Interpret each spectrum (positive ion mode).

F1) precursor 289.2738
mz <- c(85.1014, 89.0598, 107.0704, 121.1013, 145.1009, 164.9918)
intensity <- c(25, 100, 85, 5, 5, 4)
annotation <- c("C6H13+", NA, "C4H11O3+", NA, NA, NA)
Assignment: Likely formula C17H36O3 ([M+H]+, ion C17H37O3+). RT 11.2 min.

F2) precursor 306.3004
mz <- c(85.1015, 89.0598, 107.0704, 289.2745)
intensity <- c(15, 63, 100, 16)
annotation <- c("C6H13+", NA, "C4H11O3+", "C17H37O3+ (NH3 lost)")
Assignment: Likely formula C17H36O3 ([M+NH4]+, ion C17H40NO3+). Class: Organooxygen compounds. RT 11.2 min.
Chance of each structure for C17H36O3 [M+NH4]+: 2-(2-tridecoxyethoxy)ethanol, CCCCCCCCCCCCCOCCOCCO 0.16 | 2-[2-(11-methyldodecoxy)ethoxy]ethanol, CC(C)CCCCCCCCCCOCCOCCO 0.08 | CCC(C)CCCCCCCCCOCCOCCO (in silico) 0.03 | not listed 0.73

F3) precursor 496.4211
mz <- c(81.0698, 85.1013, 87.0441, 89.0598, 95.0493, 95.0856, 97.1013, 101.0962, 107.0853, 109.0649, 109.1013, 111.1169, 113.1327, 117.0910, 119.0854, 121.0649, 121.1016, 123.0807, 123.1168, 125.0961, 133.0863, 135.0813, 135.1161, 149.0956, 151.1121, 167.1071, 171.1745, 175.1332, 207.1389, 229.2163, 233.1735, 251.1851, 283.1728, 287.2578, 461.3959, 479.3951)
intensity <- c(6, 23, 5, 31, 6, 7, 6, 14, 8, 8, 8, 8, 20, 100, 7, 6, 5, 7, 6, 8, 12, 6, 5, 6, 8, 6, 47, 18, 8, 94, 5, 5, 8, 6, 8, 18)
annotation <- c("C6H9+", "C6H13+", "C4H7O2+", NA, "C6H7O+", "C7H11+", "C7H13+", "C6H13O+", "C8H11+", "C7H9O+", "C8H13+", "C8H15+", "C8H17+", "C6H13O2+", "C9H11+", "C8H9O+", NA, NA, "C9H15+", "C8H13O+", NA, NA, "C10H15+", NA, "C10H15O+", "C10H15O2+", "C11H23O+", "C9H19O3+", "C13H19O2+", "C14H29O2+", NA, "C12H27O5+", NA, NA, NA, "C26H55O7+ (NH3 lost)")
Assignment: Likely formula C26H54O7 ([M+NH4]+, ion C26H58NO7+). RT 11.2 min.
Chance of each structure for C26H54O7 [M+NH4]+: CCCCCCCCOCC(C)OCC(C)OCC(C)OCC(C)OCC(C)OCC(C)O (in silico) 0.14 | CCCCCCCCOC(C)COC(C)COC(C)COC(C)COC(C)COC(C)CO 0.07 | not listed 0.79

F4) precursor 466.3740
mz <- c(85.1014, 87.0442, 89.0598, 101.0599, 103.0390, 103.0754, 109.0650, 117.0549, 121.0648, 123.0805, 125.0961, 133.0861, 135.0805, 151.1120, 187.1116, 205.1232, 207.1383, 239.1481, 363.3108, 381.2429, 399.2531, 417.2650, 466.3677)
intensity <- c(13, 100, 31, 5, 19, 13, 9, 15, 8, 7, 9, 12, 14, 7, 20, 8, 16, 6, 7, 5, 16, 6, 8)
annotation <- c("C6H13+", "C4H7O2+", NA, "C5H9O2+", "C4H7O3+", "C5H11O2+", "C7H9O+", "C5H9O3+", "C8H9O+", NA, "C8H13O+", NA, NA, "C10H15O+", "C13H15O+", "C13H17O2+", "C13H19O2+", "C10H23O6+", "C20H43O5+", NA, NA, NA, NA)
Assignment: Likely formula C24H48O7 ([M+NH4]+, ion C24H52NO7+). RT 11.2 min.
Chance of each structure for C24H48O7 [M+NH4]+: CCCCCCCCCCCCOCCOCCOCCOCCOCCC(=O)OC 0.10 | CCCCCCCCCCCCOCCOCCOCCOCCOCCOC(C)=O 0.05 | not listed 0.85

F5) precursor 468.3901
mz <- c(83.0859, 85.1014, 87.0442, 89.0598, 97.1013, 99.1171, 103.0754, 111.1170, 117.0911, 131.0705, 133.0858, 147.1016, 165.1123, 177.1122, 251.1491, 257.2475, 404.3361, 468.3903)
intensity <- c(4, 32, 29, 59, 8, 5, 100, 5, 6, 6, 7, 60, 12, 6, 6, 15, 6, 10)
annotation <- c("C6H11+", "C6H13+", "C4H7O2+", NA, "C7H13+", "C7H15+", "C5H11O2+", "C8H15+", "C6H13O2+", "C6H11O3+", NA, "C7H15O3+", "C7H17O4+", NA, "C11H23O6+", "C16H33O2+", NA, "C24H54NO7+ precursor")
Assignment: Likely formula C24H50O7 ([M+NH4]+, ion C24H54NO7+). RT 11.3 min.

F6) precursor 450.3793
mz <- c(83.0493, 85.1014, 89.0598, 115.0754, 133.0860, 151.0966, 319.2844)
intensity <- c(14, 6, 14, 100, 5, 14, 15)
annotation <- c("C5H7O+", "C6H13+", NA, "C6H11O2+", NA, "C6H15O4+", "C18H39O4+")
Assignment: Likely formula C24H48O6 ([M+NH4]+, ion C24H52NO6+). RT 11.3 min.

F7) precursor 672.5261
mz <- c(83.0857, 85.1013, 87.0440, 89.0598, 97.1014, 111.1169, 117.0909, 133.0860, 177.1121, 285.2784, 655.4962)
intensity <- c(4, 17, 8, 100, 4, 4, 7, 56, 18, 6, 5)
annotation <- c("C6H11+", "C6H13+", "C4H7O2+", "C4H9O2+", "C7H13+", "C8H15+", "C6H13O2+", NA, "C8H17O4+", "C18H37O2+", NA)
Assignment: Likely formula C34H70O11 ([M+NH4]+, ion C34H74NO11+). Class: Organooxygen compounds. RT 11.3 min.
Chance of each structure for C34H70O11 [M+NH4]+: CCCCCCCCCCCCCCOCCOCCOCCOCCOCCOCCOCCOCCOCCOCCO 0.50 | not listed 0.50

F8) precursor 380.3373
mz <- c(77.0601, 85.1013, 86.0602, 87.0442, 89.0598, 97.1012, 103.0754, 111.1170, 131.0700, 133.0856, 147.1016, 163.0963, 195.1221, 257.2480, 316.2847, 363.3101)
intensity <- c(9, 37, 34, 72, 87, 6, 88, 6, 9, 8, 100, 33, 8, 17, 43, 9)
annotation <- c("C3H9O2+", "C6H13+", NA, "C4H7O2+", NA, "C7H13+", "C5H11O2+", "C8H15+", "C6H11O3+", NA, "C7H15O3+", "C7H15O4+", "C8H19O5+", NA, "C18H38NO3+ (C2H8O2 lost)", "C20H43O5+ (NH3 lost)")
Assignment: Composition C20H46NO5+; not identified further. RT 11.4 min.

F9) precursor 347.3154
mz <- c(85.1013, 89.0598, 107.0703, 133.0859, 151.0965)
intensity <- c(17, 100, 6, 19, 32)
annotation <- c("C6H13+", NA, "C4H11O3+", NA, "C6H15O4+")
Assignment: Composition C20H43O4+; not identified further. RT 11.4 min.

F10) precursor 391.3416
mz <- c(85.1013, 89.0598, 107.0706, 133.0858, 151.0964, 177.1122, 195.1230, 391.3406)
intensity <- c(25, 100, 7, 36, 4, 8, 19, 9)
annotation <- c("C6H13+", NA, "C4H11O3+", NA, "C6H15O4+", NA, "C8H19O5+", "C22H47O5+ precursor")
Assignment: Composition C22H47O5+; not identified further. May be an in-source fragment. RT 11.4 min.

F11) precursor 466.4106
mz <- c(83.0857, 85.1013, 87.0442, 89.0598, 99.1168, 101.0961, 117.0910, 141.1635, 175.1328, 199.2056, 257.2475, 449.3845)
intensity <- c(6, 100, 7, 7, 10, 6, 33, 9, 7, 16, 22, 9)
annotation <- c("C6H11+", "C6H13+", "C4H7O2+", NA, "C7H15+", "C6H13O+", "C6H13O2+", "C10H21+", "C9H19O3+", "C13H27O+", NA, "C25H53O6+ (NH3 lost)")
Assignment: Likely formula C25H52O6 ([M+NH4]+, ion C25H56NO6+). RT 11.5 min.
Chance of each structure for C25H52O6 [M+NH4]+: CCCCCCCCCCOCC(C)OCC(C)OCC(C)OCC(C)OCC(C)O (in silico) 0.19 | CCCCCCCCCCOC(C)COC(C)COC(C)COC(C)COC(C)CO 0.04 | not listed 0.77

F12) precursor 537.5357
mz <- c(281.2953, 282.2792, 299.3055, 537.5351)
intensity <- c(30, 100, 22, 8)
annotation <- c("C18H37N2+", "C18H36NO+", "C18H39N2O+", "C34H69N2O2+ precursor")
Assignment: Likely formula C34H68N2O2 ([M+H]+, ion C34H69N2O2+). RT 11.5 min.
Chance of each structure for C34H68N2O2 [M+H]+: N-[2-(hexadecanoylamino)ethyl]hexadecanamide, CCCCCCCCCCCCCCCC(=O)NCCNC(=O)CCCCCCCCCCCCCCC 0.55 | 2-hexyl-N-[2-(2-hexyldecanoylamino)ethyl]decanamide, CCCCCCCCC(CCCCCC)C(=O)NCCNC(=O)C(CCCCCC)CCCCCCCC 0.04 | not listed 0.41

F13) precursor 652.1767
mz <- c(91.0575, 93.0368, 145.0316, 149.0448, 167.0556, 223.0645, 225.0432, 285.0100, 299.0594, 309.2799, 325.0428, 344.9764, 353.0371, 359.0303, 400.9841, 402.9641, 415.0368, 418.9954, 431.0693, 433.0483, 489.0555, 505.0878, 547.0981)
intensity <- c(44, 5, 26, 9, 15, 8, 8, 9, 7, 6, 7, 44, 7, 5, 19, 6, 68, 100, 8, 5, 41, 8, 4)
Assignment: Unassigned. RT 11.5 min.

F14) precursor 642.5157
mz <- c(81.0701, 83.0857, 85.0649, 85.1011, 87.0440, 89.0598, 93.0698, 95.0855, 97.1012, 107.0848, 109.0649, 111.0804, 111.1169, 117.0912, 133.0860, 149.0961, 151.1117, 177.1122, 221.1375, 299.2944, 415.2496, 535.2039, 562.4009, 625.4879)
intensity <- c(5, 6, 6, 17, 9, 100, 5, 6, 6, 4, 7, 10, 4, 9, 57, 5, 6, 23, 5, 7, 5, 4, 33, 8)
annotation <- c("C6H9+", "C6H11+", "C5H9O+", "C6H13+", "C4H7O2+", "C4H9O2+", "C7H9+", "C7H11+", "C7H13+", "C8H11+", "C7H9O+", "C7H11O+", "C8H15+", "C6H13O2+", NA, NA, "C10H15O+", "C8H17O4+", "C10H21O5+", "C19H39O2+", NA, NA, NA, "C33H69O10+ (NH3 lost)")
Assignment: Likely formula C33H68O10 ([M+NH4]+, ion C33H72NO10+). Class: Organooxygen compounds. RT 11.6 min.
Chance of each structure for C33H68O10 [M+NH4]+: CCCCCCCCCCCCCCCOCCOCCOCCOCCOCCOCCOCCOCCOCCO 0.48 | not listed 0.52

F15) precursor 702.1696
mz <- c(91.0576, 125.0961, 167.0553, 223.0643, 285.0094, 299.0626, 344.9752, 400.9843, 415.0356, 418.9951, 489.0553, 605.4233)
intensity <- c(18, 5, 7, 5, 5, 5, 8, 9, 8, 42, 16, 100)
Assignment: Unknown. RT 11.6 min.

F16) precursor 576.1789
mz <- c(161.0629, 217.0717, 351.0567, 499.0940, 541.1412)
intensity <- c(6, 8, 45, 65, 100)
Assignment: No annotation. RT 11.6 min.

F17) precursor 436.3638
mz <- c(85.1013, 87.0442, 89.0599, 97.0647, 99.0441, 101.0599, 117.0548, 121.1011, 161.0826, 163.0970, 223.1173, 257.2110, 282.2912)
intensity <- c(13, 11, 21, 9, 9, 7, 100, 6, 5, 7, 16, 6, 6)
annotation <- c("C6H13+", "C4H7O2+", NA, "C6H9O+", "C5H7O2+", "C5H9O2+", "C5H9O3+", NA, NA, "C7H15O4+", "C9H19O6+", NA, NA)
Assignment: Likely formula C23H46O6 ([M+NH4]+, ion C23H50NO6+). RT 11.6 min.
Chance of each structure for C23H46O6 [M+NH4]+: CCCCCCCCCCCCCCOCCOCCOCCOCC(=O)OC (in silico) 0.20 | not listed 0.80

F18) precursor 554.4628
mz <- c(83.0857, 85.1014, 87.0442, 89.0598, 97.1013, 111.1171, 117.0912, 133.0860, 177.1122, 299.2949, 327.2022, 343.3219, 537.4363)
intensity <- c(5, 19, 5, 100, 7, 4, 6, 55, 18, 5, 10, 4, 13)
annotation <- c("C6H11+", "C6H13+", "C4H7O2+", NA, "C7H13+", "C8H15+", "C6H13O2+", NA, NA, NA, "C14H31O8+", NA, "C29H61O8+ (NH3 lost)")
Assignment: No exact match. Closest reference: Polidocanol, CCCCCCCCCCCCOCCOCCOCCOCCOCCOCCOCCOCCOCCO ([M+NH4]+ 600.4681), shifted by -46.0055 (-CH2O2). Formula C29H60O8, [M+NH4]+. Treat the relationship as a lead only. RT 11.6 min.

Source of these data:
Source given for the study: environmental samples
MS platform: Q Exactive
Preparation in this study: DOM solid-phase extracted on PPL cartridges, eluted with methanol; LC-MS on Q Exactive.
Setting: water depth 25 m
Extract: PPL solid-phase extraction, methanol
Material: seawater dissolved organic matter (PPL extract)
Title: DOM - Patagonia Fjord
Tags: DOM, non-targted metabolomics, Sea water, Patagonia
